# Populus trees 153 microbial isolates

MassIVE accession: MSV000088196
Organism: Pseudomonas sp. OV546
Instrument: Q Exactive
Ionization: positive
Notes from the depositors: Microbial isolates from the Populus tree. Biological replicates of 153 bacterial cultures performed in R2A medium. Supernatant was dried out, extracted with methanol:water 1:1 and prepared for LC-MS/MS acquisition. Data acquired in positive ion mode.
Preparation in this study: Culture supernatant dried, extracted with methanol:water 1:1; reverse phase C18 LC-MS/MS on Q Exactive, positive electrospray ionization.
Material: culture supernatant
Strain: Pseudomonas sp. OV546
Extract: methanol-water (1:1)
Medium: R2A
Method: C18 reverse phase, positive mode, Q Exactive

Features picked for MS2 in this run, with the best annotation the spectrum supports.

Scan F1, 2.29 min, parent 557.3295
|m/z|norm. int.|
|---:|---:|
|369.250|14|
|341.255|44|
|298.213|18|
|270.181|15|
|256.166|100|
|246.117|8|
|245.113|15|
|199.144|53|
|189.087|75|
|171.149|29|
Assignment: Likely formula C25H44N6O8 ([M+H]+, ion C25H45N6O8+).

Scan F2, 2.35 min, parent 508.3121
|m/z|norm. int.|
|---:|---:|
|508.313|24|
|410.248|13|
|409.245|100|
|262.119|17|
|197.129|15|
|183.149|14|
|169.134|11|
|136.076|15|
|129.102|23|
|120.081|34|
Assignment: Likely formula C25H41N5O6 ([M+H]+, ion C25H42N5O6+). Likely class: Polypeptides.

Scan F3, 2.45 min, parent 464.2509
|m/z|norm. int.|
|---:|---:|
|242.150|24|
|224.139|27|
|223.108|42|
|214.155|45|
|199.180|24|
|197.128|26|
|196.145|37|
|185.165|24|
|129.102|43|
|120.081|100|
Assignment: Likely formula C22H33N5O6 ([M+H]+, ion C22H34N5O6+). Likely class: Polypeptides.

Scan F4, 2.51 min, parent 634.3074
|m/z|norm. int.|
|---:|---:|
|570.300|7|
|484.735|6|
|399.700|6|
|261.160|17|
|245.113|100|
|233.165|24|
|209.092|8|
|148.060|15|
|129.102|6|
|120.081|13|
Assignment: Likely formula C30H43N5O10 ([M+H]+, ion C30H44N5O10+).

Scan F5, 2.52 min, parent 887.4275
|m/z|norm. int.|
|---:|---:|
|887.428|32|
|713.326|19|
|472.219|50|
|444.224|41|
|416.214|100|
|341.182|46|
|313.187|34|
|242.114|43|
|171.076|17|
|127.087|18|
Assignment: Likely formula C40H58N10O13 ([M+H]+, ion C40H59N10O13+).

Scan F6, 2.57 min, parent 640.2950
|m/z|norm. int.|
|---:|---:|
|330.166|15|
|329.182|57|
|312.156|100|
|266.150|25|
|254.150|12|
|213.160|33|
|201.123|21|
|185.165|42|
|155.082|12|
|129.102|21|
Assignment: Likely formula C25H46N5O12P ([M+H]+, ion C25H47N5O12P+).

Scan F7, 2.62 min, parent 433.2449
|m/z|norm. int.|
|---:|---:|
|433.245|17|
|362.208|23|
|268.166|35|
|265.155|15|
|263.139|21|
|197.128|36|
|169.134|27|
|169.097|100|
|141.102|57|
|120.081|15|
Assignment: Likely formula C22H32N4O5 ([M+H]+, ion C22H33N4O5+). Likely class: Polypeptides.

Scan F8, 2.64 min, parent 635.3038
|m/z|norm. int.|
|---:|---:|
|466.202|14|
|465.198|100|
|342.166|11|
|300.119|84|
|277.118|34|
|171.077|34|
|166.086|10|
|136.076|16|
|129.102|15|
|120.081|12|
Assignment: Likely formula C29H42N6O10 ([M+H]+, ion C29H43N6O10+). Likely class: Carboxylic acids and derivatives.

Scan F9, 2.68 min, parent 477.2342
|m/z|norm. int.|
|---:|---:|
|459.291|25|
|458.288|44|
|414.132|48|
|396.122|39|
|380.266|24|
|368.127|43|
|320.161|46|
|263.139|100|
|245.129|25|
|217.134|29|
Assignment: Likely formula C23H32N4O7 ([M+H]+, ion C23H33N4O7+).
Candidates for C23H32N4O7 [M+H]+, with the chance of each: CC(C)C(N)C(=O)NC(CC(=O)O)C(=O)N1CCCC1C(=O)NC(Cc1ccccc1)C(=O)O (in silico): 7%; CC(C)(C)OC(=O)NCC(=O)NCC(=O)N1CCCC1C(=O)NC(Cc1ccccc1)C(=O)O: 3%; not listed: 90%

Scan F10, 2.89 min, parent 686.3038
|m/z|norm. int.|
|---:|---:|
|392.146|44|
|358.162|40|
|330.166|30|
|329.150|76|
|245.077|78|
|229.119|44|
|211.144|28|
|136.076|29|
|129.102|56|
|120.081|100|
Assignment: Likely formula C33H43N5O11 ([M+H]+, ion C33H44N5O11+).

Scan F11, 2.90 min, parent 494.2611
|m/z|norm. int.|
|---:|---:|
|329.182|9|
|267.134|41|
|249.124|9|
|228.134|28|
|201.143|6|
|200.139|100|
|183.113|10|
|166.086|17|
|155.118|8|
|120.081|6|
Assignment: Likely formula C23H35N5O7 ([M+H]+, ion C23H36N5O7+). Likely class: Polypeptides.

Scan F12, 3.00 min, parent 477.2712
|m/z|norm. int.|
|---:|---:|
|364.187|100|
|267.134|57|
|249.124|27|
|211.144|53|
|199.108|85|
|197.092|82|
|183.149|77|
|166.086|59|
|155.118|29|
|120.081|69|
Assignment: Likely formula C24H36N4O6 ([M+H]+, ion C24H37N4O6+).
